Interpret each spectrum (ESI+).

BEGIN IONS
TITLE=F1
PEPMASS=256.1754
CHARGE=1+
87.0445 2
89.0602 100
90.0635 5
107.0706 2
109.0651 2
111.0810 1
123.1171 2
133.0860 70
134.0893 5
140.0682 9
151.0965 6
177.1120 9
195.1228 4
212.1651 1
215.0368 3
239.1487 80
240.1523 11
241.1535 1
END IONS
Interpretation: C10H22O6, seen as [M+NH4]+; assigned to pentaethylene glycol, OCCOCCOCCOCCOCCO. Class: Organooxygen compounds. It comes off at 1.0 min.
Ranked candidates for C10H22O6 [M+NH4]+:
- pentaethylene glycol, OCCOCCOCCOCCOCCO 0.90
- other 0.10
Peaks:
- 239.1487 = C10H23O6+ loss of NH3
- 195.1228 = C8H19O5+ (*OCCOCCOCCOCCO)
- 177.1120 = C8H17O4+ (*CCOCCOCCOCCO)
- 151.0965 = C6H15O4+ (*OCCOCCOCCO)
- 133.0860 = C6H13O3+ (*CCOCCOCCO)
- 89.0602 = C4H9O2+ (*CCOCCO)

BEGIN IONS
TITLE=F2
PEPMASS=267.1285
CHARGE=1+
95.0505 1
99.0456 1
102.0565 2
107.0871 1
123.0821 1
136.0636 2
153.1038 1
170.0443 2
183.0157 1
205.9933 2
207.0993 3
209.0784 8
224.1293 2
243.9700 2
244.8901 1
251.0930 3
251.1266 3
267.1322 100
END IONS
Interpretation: Unassigned. It comes off at 0.9 min.

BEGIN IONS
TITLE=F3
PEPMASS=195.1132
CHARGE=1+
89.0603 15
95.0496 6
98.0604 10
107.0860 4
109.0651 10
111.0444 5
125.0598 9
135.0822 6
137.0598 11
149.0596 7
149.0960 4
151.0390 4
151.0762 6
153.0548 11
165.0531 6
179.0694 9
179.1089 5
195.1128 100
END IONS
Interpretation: Composition C10H15N2O2+; not identified further. It comes off at 0.9 min.
Peaks:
- 195.1128 = precursor
- 151.0762 = C9H11O2+ loss of CH4N2
- 149.0596 = C9H9O2+ loss of CH6N2
- 137.0598 = C8H9O2+ loss of C2H6N2
- 125.0598 = C7H9O2+ loss of C3H6N2
- 111.0444 = C6H7O2+ loss of C4H8N2
- 109.0651 = C7H9O+ loss of C3H6N2O
- 107.0860 = C8H11+ loss of C2H4N2O2
- 98.0604 = C5H8NO+ loss of C5H7NO
- 95.0496 = C6H7O+

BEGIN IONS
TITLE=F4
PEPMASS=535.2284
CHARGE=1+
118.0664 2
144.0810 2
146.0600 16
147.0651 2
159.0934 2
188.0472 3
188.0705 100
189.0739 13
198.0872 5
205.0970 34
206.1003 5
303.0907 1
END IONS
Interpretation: Unassigned. It comes off at 1.1 min.

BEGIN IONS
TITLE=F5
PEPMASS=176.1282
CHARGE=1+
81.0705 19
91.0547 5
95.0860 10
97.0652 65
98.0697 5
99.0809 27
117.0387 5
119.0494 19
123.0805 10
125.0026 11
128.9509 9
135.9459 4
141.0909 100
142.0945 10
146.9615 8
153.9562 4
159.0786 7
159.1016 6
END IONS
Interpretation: Ion C8H18NO3+, likely [M+NH4]+ of C8H14O3; structure open. It comes off at 1.2 min.
Ranked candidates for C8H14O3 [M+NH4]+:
- 5-ethyl-5-[(1R)-1-hydroxyethyl]oxolan-2-one, CCC1(C(C)O)CCC(=O)O1 0.05
- 4-ethyl-5-oxohexanoic acid, CCC(CCC(=O)O)C(C)=O 0.05
- 6-(1-hydroxyethyl)-5-methyloxan-2-one, CC(O)C1OC(=O)CCC1C 0.04
- other 0.86
Peaks:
- 159.1016 = C8H15O3+ loss of NH3
- 141.0909 = C8H13O2+ loss of H2O + NH3
- 99.0809 = C6H11O+ loss of C2H7NO2
- 97.0652 = C6H9O+ loss of C2H9NO2
- 95.0860 = C7H11+ loss of CH7NO3
- 91.0547 = C7H7+ loss of CH11NO3
- 81.0705 = C6H9+ loss of C2H9NO3

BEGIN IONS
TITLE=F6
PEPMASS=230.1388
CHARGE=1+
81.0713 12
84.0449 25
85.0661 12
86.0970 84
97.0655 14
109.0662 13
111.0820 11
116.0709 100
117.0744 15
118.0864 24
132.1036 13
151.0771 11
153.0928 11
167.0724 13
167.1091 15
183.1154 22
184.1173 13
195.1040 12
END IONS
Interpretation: Composition C11H20NO4+; not identified further. It comes off at 1.2 min.
Peaks:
- 118.0864 = C5H12NO2+
- 116.0709 = C5H10NO2+
- 97.0655 = C6H9O+
- 86.0970 = C5H12N+
- 84.0449 = C4H6NO+

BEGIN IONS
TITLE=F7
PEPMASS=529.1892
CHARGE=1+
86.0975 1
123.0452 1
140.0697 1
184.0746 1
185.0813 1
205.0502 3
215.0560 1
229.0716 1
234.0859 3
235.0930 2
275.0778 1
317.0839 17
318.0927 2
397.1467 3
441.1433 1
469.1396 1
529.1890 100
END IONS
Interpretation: Ion C22H34NaO13+, likely [M+Na]+ of C22H34O13; structure open. It comes off at 1.9 min.
Peaks:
- 529.1890 = precursor
- 397.1467 = C17H26NaO9+
- 317.0839 = C11H18NaO9+
- 234.0859 = C11H15NaO4+•
- 229.0716 = C10H13O6+
- 205.0502 = C11H9O4+
- 185.0813 = C9H13O4+

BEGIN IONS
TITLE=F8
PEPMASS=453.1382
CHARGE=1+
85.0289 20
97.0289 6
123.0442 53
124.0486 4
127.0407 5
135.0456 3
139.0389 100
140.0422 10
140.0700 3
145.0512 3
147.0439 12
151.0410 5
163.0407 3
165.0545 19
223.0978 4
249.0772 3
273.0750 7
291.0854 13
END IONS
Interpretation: Ion C21H25O11+, likely [M+H]+ of C21H24O11; structure open. It comes off at 1.6 min.
Ranked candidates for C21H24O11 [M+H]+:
- Catechin 7-O-glucopyranoside, OCC1OC(Oc2cc(O)c3c(c2)OC(c2ccc(O)c(O)c2)C(O)C3)C(O)C(O)C1O 0.50
- Catechin-5-O-glucoside, OCC1OC(Oc2cc(O)cc3c2CC(O)C(c2ccc(O)c(O)c2)O3)C(O)C(O)C1O 0.17
- Catechin 4'-O-glucopyranoside, OCC1OC(Oc2ccc(C3Oc4cc(O)cc(O)c4CC3O)cc2O)C(O)C(O)C1O 0.07
- Catechin 3'-glucoside, OCC1OC(Oc2cc(C3Oc4cc(O)cc(O)c4CC3O)ccc2O)C(O)C(O)C1O 0.05
- other 0.21
Peaks:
- 291.0854 = C15H15O6+
- 273.0750 = C15H13O5+
- 165.0545 = C9H9O3+
- 147.0439 = C9H7O2+
- 139.0389 = C7H7O3+
- 123.0442 = C7H7O2+
- 97.0289 = C5H5O2+
- 85.0289 = C4H5O2+

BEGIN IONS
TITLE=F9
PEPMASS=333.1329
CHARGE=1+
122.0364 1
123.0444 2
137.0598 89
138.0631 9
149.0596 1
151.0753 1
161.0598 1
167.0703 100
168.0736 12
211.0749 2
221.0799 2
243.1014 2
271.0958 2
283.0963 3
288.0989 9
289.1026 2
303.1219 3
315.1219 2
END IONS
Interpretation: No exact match. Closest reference: Epiafzelechin Trimethyl Ether, COc1ccc(C2Oc3cc(OC)cc(OC)c3CC2O)cc1 ([M+H]+ 317.1384), shifted by +15.9949 (+O). That gives C18H20O6 ([M+H]+). Treat the relationship as a lead only. It comes off at 1.9 min.
Peaks:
- 167.0703 = C9H11O3+
- 161.0598 = C10H9O2+
- 151.0753 = C9H11O2+
- 137.0598 = C8H9O2+
- 123.0444 = C7H7O2+

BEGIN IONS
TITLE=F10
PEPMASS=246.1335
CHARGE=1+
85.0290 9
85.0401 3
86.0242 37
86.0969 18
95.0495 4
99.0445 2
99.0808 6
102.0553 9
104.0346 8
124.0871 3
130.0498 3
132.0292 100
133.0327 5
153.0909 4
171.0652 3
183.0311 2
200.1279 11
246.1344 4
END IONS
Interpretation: Ion C11H20NO5+, likely [M+H]+ of C11H19NO5; structure open. Class: Carboxylic acids and derivatives. It comes off at 1.8 min.
Ranked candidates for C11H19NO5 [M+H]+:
- CCCCCC(=O)CC(NCC(=O)O)C(=O)O (in silico) 0.20
- other 0.80
Peaks:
- 246.1344 = precursor
- 200.1279 = C10H18NO3+ loss of CH2O2
- 153.0909 = C9H13O2+ loss of C2H7NO3
- 132.0292 = C4H6NO4+
- 104.0346 = C3H6NO3+
- 102.0553 = C4H8NO2+
- 99.0808 = C6H11O+
- 86.0969 = C5H12N+
- 86.0242 = C3H4NO2+
- 85.0290 = C4H5O2+

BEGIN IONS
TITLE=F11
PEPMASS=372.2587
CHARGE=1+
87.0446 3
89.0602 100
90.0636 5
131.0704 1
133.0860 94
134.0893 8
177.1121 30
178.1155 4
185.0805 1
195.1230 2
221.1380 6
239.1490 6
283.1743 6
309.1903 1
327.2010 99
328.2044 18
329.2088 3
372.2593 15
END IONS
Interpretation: Ion C16H38NO8+, likely [M+NH4]+ of C16H34O8; structure open. Class: Organooxygen compounds. It comes off at 1.9 min.
Ranked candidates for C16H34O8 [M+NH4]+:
- CCOCCOCCOCCOCCOCCOCCOCCO 0.20
- other 0.80
Peaks:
- 372.2593 = precursor
- 327.2010 = C14H31O8+ loss of C2H7N
- 283.1743 = C12H27O7+ loss of C4H11NO
- 239.1490 = C10H23O6+
- 177.1121 = C8H17O4+
- 133.0860 = C6H13O3+
- 89.0602 = C4H9O2+

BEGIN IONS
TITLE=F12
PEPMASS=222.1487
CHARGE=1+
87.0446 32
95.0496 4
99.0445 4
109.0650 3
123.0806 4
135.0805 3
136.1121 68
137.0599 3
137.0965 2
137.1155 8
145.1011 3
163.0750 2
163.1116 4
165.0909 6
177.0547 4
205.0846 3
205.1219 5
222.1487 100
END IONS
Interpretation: Composition C13H20NO2+; not identified further. It comes off at 1.8 min.
Peaks:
- 222.1487 = precursor
- 205.1219 = C13H17O2+ loss of NH3
- 165.0909 = C10H13O2+ loss of C3H7N
- 163.1116 = C11H15O+ loss of C2H5NO
- 145.1011 = C11H13+ loss of C2H7NO2
- 137.0599 = C8H9O2+ loss of C5H11N
- 136.1121 = C9H14N+ loss of C4H6O2
- 135.0805 = C9H11O+ loss of C4H9NO
- 109.0650 = C7H9O+
- 99.0445 = C5H7O2+
- 95.0496 = C6H7O+
- 87.0446 = C4H7O2+

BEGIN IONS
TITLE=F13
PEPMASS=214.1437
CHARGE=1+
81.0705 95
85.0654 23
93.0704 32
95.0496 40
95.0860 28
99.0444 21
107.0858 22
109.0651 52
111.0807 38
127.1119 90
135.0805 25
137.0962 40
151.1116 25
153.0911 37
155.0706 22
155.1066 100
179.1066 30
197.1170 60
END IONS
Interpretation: Ion C11H20NO3+, likely [M+NH4]+ of C11H16O3; structure open. It comes off at 1.7 min.
Peaks:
- 197.1170 = C11H17O3+ loss of NH3
- 179.1066 = C11H15O2+ loss of H2O + NH3
- 155.1066 = C9H15O2+ loss of C2H5NO
- 155.0706 = C8H11O3+ loss of C3H9N
- 153.0911 = C9H13O2+ loss of C2H7NO
- 151.1116 = C10H15O+ loss of CH5NO2
- 137.0962 = C9H13O+ loss of C2H7NO2
- 135.0805 = C9H11O+ loss of C2H9NO2
- 127.1119 = C8H15O+ loss of C3H5NO2
- 111.0807 = C7H11O+
- 109.0651 = C7H9O+
- 107.0858 = C8H11+
- 99.0444 = C5H7O2+
- 95.0860 = C7H11+
- 95.0496 = C6H7O+
- 93.0704 = C7H9+
- 85.0654 = C5H9O+
- 81.0705 = C6H9+

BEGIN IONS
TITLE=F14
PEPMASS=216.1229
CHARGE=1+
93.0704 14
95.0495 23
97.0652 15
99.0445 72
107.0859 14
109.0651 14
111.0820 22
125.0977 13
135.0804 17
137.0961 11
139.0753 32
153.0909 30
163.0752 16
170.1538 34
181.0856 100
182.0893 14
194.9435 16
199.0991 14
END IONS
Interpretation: Composition C10H18NO4+; not identified further. Possibly formed in the source. It comes off at 1.5 min.
Peaks:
- 181.0856 = C10H13O3+ loss of H2O + NH3
- 163.0752 = C10H11O2+ loss of 2 H2O + NH3
- 153.0909 = C9H13O2+ loss of CH5NO2
- 139.0753 = C8H11O2+ loss of C2H7NO2
- 137.0961 = C9H13O+ loss of CH5NO3
- 135.0804 = C9H11O+ loss of CH7NO3
- 109.0651 = C7H9O+
- 107.0859 = C8H11+
- 99.0445 = C5H7O2+
- 97.0652 = C6H9O+
- 95.0495 = C6H7O+
- 93.0704 = C7H9+

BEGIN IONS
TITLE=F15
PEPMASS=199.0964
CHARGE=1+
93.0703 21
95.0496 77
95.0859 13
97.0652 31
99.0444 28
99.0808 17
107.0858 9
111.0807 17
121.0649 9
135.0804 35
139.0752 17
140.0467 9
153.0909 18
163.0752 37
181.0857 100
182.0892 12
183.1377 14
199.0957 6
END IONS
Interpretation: Composition C10H15O4+; not identified further. It comes off at 2.0 min.
Peaks:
- 199.0957 = precursor
- 181.0857 = C10H13O3+ loss of H2O
- 163.0752 = C10H11O2+ loss of 2 H2O
- 153.0909 = C9H13O2+ loss of CH2O2
- 139.0752 = C8H11O2+ loss of C2H4O2
- 135.0804 = C9H11O+ loss of CH2O2 + H2O
- 121.0649 = C8H9O+ loss of C2H6O3
- 111.0807 = C7H11O+ loss of C3H4O3
- 107.0858 = C8H11+ loss of C2H4O4
- 99.0808 = C6H11O+
- 99.0444 = C5H7O2+
- 97.0652 = C6H9O+
- 95.0859 = C7H11+
- 95.0496 = C6H7O+
- 93.0703 = C7H9+

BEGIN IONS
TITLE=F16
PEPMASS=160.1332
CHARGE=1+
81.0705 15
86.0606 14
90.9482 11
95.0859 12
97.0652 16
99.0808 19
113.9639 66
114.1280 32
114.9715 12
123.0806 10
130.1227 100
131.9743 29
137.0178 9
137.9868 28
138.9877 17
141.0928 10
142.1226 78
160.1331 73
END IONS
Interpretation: Composition C8H18NO2+; not identified further. It comes off at 1.4 min.
Peaks:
- 160.1331 = precursor
- 142.1226 = C8H16NO+ loss of H2O
- 130.1227 = C7H16NO+ loss of CH2O
- 114.1280 = C7H16N+ loss of CH2O2
- 99.0808 = C6H11O+ loss of C2H7NO
- 97.0652 = C6H9O+ loss of C2H9NO
- 95.0859 = C7H11+ loss of CH7NO2
- 86.0606 = C4H8NO+ loss of C4H10O
- 81.0705 = C6H9+ loss of C2H9NO2

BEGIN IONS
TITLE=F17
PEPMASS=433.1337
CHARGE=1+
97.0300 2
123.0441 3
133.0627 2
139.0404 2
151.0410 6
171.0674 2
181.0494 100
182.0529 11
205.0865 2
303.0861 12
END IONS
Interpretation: Composition C18H25O12+; not identified further. It comes off at 1.4 min.
Peaks:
- 303.0861 = C16H15O6+
- 181.0494 = C9H9O4+

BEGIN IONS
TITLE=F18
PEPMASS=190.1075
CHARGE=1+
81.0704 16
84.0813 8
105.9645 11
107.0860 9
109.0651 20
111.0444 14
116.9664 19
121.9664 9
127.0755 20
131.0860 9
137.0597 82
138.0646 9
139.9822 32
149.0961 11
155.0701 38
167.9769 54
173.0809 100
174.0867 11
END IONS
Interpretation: Ion C8H16NO4+, likely [M+NH4]+ of C8H12O4; structure open. It comes off at 1.5 min.
Peaks:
- 173.0809 = C8H13O4+ loss of NH3
- 155.0701 = C8H11O3+ loss of H2O + NH3
- 137.0597 = C8H9O2+ loss of 2 H2O + NH3
- 127.0755 = C7H11O2+ loss of CH5NO2
- 111.0444 = C6H7O2+ loss of C2H9NO2
- 109.0651 = C7H9O+ loss of CH7NO3
- 81.0704 = C6H9+

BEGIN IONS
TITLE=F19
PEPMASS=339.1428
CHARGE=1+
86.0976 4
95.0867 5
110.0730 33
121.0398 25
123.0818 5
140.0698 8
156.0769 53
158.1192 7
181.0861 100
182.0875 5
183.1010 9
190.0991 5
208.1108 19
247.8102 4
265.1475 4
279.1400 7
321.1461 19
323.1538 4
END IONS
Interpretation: Unassigned. It comes off at 1.3 min.

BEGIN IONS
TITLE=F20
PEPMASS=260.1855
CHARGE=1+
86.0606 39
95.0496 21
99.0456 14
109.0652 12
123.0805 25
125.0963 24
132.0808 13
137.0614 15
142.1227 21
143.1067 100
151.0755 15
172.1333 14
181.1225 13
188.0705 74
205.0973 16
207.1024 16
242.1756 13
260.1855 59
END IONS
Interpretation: Composition C13H26NO4+; not identified further. It comes off at 1.7 min.
Peaks:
- 260.1855 = precursor
- 242.1756 = C13H24NO3+ loss of H2O
- 181.1225 = C11H17O2+ loss of C2H9NO2
- 172.1333 = C9H18NO2+ loss of C4H8O2
- 143.1067 = C8H15O2+
- 125.0963 = C8H13O+
- 109.0652 = C7H9O+
- 95.0496 = C6H7O+

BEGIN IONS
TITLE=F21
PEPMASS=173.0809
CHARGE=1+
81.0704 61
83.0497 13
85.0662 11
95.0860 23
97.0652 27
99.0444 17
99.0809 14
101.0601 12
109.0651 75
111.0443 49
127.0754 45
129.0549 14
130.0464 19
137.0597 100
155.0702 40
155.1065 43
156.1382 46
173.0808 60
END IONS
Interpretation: Composition C8H13O4+; not identified further. It comes off at 1.5 min.
Peaks:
- 173.0808 = precursor
- 155.0702 = C8H11O3+ loss of H2O
- 137.0597 = C8H9O2+ loss of 2 H2O
- 129.0549 = C6H9O3+ loss of C2H4O
- 127.0754 = C7H11O2+ loss of CH2O2
- 111.0443 = C6H7O2+ loss of C2H6O2
- 109.0651 = C7H9O+ loss of CH2O2 + H2O
- 101.0601 = C5H9O2+ loss of C3H4O2
- 99.0809 = C6H11O+ loss of C2H2O3
- 99.0444 = C5H7O2+ loss of C3H6O2
- 97.0652 = C6H9O+ loss of C2H4O3
- 95.0860 = C7H11+ loss of CH2O4
- 83.0497 = C5H7O+ loss of C3H6O3
- 81.0704 = C6H9+ loss of C2H4O4

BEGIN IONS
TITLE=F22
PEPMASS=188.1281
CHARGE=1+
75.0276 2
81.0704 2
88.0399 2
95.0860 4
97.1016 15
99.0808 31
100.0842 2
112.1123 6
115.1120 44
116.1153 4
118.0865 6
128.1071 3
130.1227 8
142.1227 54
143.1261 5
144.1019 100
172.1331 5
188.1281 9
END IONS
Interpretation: Ion C9H18NO3+, likely [M+H]+ of C9H17NO3; structure open. It comes off at 1.7 min.
Peaks:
- 188.1281 = precursor
- 144.1019 = C7H14NO2+ loss of C2H4O
- 142.1227 = C8H16NO+ loss of CH2O2
- 130.1227 = C7H16NO+ loss of C2H2O2
- 118.0865 = C5H12NO2+ loss of C4H6O
- 115.1120 = C7H15O+ loss of C2H3NO2
- 112.1123 = C7H14N+ loss of C2H4O3
- 99.0808 = C6H11O+ loss of C3H7NO2
- 97.1016 = C7H13+ loss of C2H5NO3
- 95.0860 = C7H11+ loss of C2H7NO3

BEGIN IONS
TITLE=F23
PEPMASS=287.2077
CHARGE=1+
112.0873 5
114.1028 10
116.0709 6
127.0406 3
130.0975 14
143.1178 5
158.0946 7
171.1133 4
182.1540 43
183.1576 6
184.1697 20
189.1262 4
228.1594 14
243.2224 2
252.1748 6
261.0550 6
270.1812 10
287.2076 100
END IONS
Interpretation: Tentative composition C13H27N4O3+. It comes off at 1.2 min.
Peaks:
- 287.2076 = precursor
- 270.1812 = C13H24N3O3+ loss of NH3
- 228.1594 = C12H22NO3+ loss of CH5N3
- 184.1697 = C11H22NO+
- 182.1540 = C11H20NO+
- 171.1133 = C8H15N2O2+
- 143.1178 = C7H15N2O+
- 130.0975 = C5H12N3O+
- 116.0709 = C5H10NO2+
- 114.1028 = C5H12N3+
- 112.0873 = C5H10N3+

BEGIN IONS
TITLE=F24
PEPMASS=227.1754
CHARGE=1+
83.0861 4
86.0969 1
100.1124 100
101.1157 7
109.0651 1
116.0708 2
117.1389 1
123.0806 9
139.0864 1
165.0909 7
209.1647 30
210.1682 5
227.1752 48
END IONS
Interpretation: Composition C12H23N2O2+; not identified further. It comes off at 1.4 min.
Peaks:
- 227.1752 = precursor
- 209.1647 = C12H21N2O+ loss of H2O
- 100.1124 = C6H14N+

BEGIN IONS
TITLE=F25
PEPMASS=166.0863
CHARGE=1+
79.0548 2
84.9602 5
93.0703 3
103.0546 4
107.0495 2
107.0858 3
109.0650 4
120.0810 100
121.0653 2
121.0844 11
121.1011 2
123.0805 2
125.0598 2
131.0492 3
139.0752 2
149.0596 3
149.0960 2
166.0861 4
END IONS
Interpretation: Formula C9H11NO2, ion [M+H]+. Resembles Phenylalanine (NC(Cc1ccccc1)C(=O)O) but not peak for peak; possibly an isomer. Belongs to Organic acids and derivatives / Carboxylic acids and derivatives. It comes off at 0.9 min.
Peaks:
- 166.0861 = precursor
- 149.0596 = C9H9O2+ loss of NH3
- 131.0492 = C9H7O+ loss of H2O + NH3
- 120.0810 = C8H10N+ loss of CH2O2
- 107.0495 = C7H7O+ loss of C2H5NO
- 103.0546 = C8H7+ loss of CH5NO2
- 93.0703 = C7H9+ loss of C2H3NO2
- 79.0548 = C6H7+ loss of C3H5NO2

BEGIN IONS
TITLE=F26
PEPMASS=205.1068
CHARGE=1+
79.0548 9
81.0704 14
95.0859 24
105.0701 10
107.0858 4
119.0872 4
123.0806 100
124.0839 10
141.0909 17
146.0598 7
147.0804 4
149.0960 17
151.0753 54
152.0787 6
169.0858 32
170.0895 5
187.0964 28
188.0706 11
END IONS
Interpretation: Ion C9H17O5+, likely [M+H]+ of C9H16O5; structure open. It comes off at 1.6 min.
Peaks:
- 187.0964 = C9H15O4+ loss of H2O
- 169.0858 = C9H13O3+ loss of 2 H2O
- 151.0753 = C9H11O2+ loss of 3 H2O
- 141.0909 = C8H13O2+ loss of CH2O2 + H2O
- 107.0858 = C8H11+ loss of CH6O5
- 105.0701 = C8H9+
- 95.0859 = C7H11+
- 81.0704 = C6H9+
- 79.0548 = C6H7+

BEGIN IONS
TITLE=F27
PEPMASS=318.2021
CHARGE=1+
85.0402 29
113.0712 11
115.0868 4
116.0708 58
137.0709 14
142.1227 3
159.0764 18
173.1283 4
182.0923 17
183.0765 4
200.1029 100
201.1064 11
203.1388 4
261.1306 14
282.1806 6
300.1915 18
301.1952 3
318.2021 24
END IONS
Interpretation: Tentative composition C14H28N3O5+. It comes off at 1.7 min.
Peaks:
- 318.2021 = precursor
- 300.1915 = C14H26N3O4+ loss of H2O
- 282.1806 = C14H24N3O3+ loss of 2 H2O
- 200.1029 = C8H14N3O3+
- 173.1283 = C8H17N2O2+
- 159.0764 = C6H11N2O3+
- 137.0709 = C7H9N2O+
- 116.0708 = C5H10NO2+
- 115.0868 = C5H11N2O+
- 113.0712 = C5H9N2O+
- 85.0402 = C3H5N2O+

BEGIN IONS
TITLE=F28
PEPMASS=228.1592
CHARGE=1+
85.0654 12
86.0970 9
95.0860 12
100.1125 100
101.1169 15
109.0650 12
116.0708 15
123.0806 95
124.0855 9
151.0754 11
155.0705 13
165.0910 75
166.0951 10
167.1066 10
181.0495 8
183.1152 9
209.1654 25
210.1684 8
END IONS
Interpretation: Composition C12H22NO3+; not identified further. It comes off at 1.4 min.
Peaks:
- 167.1066 = C10H15O2+ loss of C2H7NO
- 165.0910 = C10H13O2+ loss of C2H9NO
- 155.0705 = C8H11O3+ loss of C4H11N
- 151.0754 = C9H11O2+ loss of C3H11NO
- 116.0708 = C5H10NO2+
- 109.0650 = C7H9O+
- 100.1125 = C6H14N+
- 95.0860 = C7H11+
- 86.0970 = C5H12N+
- 85.0654 = C5H9O+

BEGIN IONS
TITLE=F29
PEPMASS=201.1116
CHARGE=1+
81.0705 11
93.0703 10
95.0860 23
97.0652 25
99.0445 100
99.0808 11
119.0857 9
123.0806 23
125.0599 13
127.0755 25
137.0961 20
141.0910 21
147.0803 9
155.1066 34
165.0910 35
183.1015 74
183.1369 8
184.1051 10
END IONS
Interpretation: Ion C10H17O4+, likely [M+H]+ of C10H16O4; structure open. It comes off at 1.6 min.
Ranked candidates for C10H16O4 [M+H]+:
- 6,9-dioxo-decanoic acid, CC(=O)CCC(=O)CCCCC(=O)O 0.31
- other 0.69
Peaks:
- 183.1015 = C10H15O3+ loss of H2O
- 165.0910 = C10H13O2+ loss of 2 H2O
- 155.1066 = C9H15O2+ loss of CH2O2
- 147.0803 = C10H11O+ loss of 3 H2O
- 141.0910 = C8H13O2+ loss of C2H4O2
- 137.0961 = C9H13O+ loss of CH2O2 + H2O
- 127.0755 = C7H11O2+ loss of C3H6O2
- 125.0599 = C7H9O2+ loss of C3H8O2
- 119.0857 = C9H11+ loss of CH6O4
- 99.0808 = C6H11O+
- 99.0445 = C5H7O2+
- 97.0652 = C6H9O+
- 95.0860 = C7H11+
- 93.0703 = C7H9+
- 81.0705 = C6H9+

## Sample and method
Source: Homo sapiens
Acquired on: Q Exactive
Study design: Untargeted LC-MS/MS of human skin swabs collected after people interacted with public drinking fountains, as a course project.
Run details: material: skin swab
Study: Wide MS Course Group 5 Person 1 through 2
